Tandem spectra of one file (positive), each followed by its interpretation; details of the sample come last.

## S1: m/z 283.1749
(89.0598 100.0) (C4H9O2+ from *CCOCCO)
(133.0860 44.6) (C6H13O3+ from *CCOCCOCCO)
(177.1122 10.8) (C8H17O4+ from *CCOCCOCCOCCO)
(283.1756 10.1) (precursor)
What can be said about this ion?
C12H26O7, seen as [M+H]+; assigned to Hexaethylene glycol, OCCOCCOCCOCCOCCOCCO. Estimated probability 0.94. RT 96 s.
Ranked candidates for C12H26O7 [M+H]+: 0.94 Hexaethylene glycol, OCCOCCOCCOCCOCCOCCO; 0.06 not listed

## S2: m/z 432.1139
(178.0499 100.0) (C9H8NO3+)
(252.0498 60.6) (C11H10NO6+)
(150.0547 10.2) (C8H8NO2+)
Annotation?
The ion is C17H22NO12+. Estimated probability 0.92. RT 51 s.

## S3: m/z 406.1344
(85.0285 100.0) (C4H5O2+)
(127.0391 96.3) (C6H7O3+)
(109.0285 78.3) (C6H5O2+)
(141.0546 52.7) (C7H9O3+)
(105.0182 48.2) (C3H5O4+)
(145.0498 36.3) (C6H9O4+)
(165.0545 34.5) (C9H9O3+)
(159.0291 33.4) (C6H7O5+)
(97.0286 33.2) (C5H5O2+)
(249.0754 25.9) (C13H13O5+)
(87.0075 21.4) (C3H3O3+)
(207.0648 21.1) (C11H11O4+)
(81.0337 8.6) (C5H5O+)
(99.0442 8.6) (C5H7O2+)
(231.0482 8.5)
(108.0441 8.4)
(103.0391 7.6) (C4H7O3+)
(231.0687 6.7)
(189.0388 6.5) (C7H9O6+)
(129.0179 5.1) (C5H5O4+)
(100.0446 5.0)
(87.1008 4.6)
(97.0339 4.5)
What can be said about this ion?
Likely formula C16H20O11 ([M+NH4]+, ion C16H24NO11+). Estimated probability 0.99. RT 89 s.
Ranked candidates for C16H20O11 [M+NH4]+: 0.13 COc1cc(OC2OC(COC(=O)CC(=O)O)C(O)C(O)C2O)ccc1O (in silico); 0.87 not listed

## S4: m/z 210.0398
(210.0398 100.0) (precursor)
(165.0422 34.8) (C8H7NO3+•)
(182.0448 19.7) (C8H8NO4+ loss of CO)
(150.0184 13.4) (C7H4NO3+ loss of C2H4O2)
(167.0212 12.8) (C7H5NO4+•)
(154.0494 10.6) (C7H8NO3+ loss of C2O2)
(126.0549 10.4) (C6H8NO2+ loss of C3O3)
(111.0438 9.0) (C6H7O2+ loss of C3HNO3)
(192.1015 8.5)
(111.0313 7.8) (C5H5NO2+•)
(151.0383 3.5) (C8H7O3+ loss of CHNO2)
(164.1057 3.1)
(193.0377 2.9)
(168.0771 2.8)
(138.0549 2.6) (C7H8NO2+ loss of C2O3)
(166.0132 2.4) (C7H4NO4+ loss of C2H4O)
(136.0388 2.3) (C7H6NO2+ loss of C2H2O3)
Identity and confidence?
The ion is C9H8NO5+. Estimated probability 1.00. RT 91 s.

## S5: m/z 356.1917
(103.0391 100.0) (C4H7O3+)
(265.1279 56.8) (C11H21O7+ loss of C3H9NO2)
(166.0500 35.3) (C8H8NO3+)
(356.1936 34.4) (precursor)
(311.1333 28.2) (C12H23O9+ loss of C2H7N)
(103.0753 21.7) (C5H11O2+)
(191.0914 11.1) (C8H15O5+)
(87.0441 10.7) (C4H7O2+)
(138.0550 10.1)
(163.0964 6.3) (C7H15O4+)
(217.2762 5.6)
(110.0599 5.1)
(243.7768 4.7)
(102.9409 4.4)
Annotation?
The ion is C14H30NO9+. Likely class: Carboxylic acids and derivatives. Estimated probability 0.95. RT 102 s.

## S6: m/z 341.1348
(207.0761 100.0) (C10H11N2O3+)
(323.1237 50.4) (C15H19N2O6+ loss of H2O)
(341.1336 26.9) (precursor)
(81.0336 7.8) (C5H5O+)
(99.0438 6.0) (C5H7O2+)
(99.8701 5.2)
Identity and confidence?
The ion is C15H21N2O7+. Estimated probability 0.96. RT 67 s.
Ranked candidates for C15H20N2O7 [M+H]+: 0.13 Cc1cc2[nH]c(=O)c(=O)n(CC(O)C(O)C(O)CO)c2cc1CO (in silico); 0.87 not listed

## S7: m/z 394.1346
(127.0389 100.0) (C6H7O3+)
(85.0286 23.9) (C4H5O2+)
(109.0283 14.9) (C6H5O2+)
(145.0496 13.4) (C6H9O4+)
Which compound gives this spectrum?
Ion formula probably C15H24NO11+. Estimated probability 0.54. RT 57 s.

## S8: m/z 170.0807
(155.0577 100.0) (C7H9NO3+•)
(170.0811 44.0) (precursor)
(121.0285 10.1) (C7H5O2+ loss of CH7NO)
(140.0341 9.9) (C6H6NO3+ loss of C2H6)
(113.9639 8.4)
Annotation?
Likely formula C8H11NO3 ([M+H]+, ion C8H12NO3+). Estimated probability 0.94. RT 31 s.

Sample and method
Organism or sample type: Zea mays, Bacillus subtilis
Instrument: Q-Exactive
Preparation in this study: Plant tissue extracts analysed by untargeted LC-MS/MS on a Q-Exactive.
Material: root
Time: time point T4
Project: Corn Time Laps II
Accession: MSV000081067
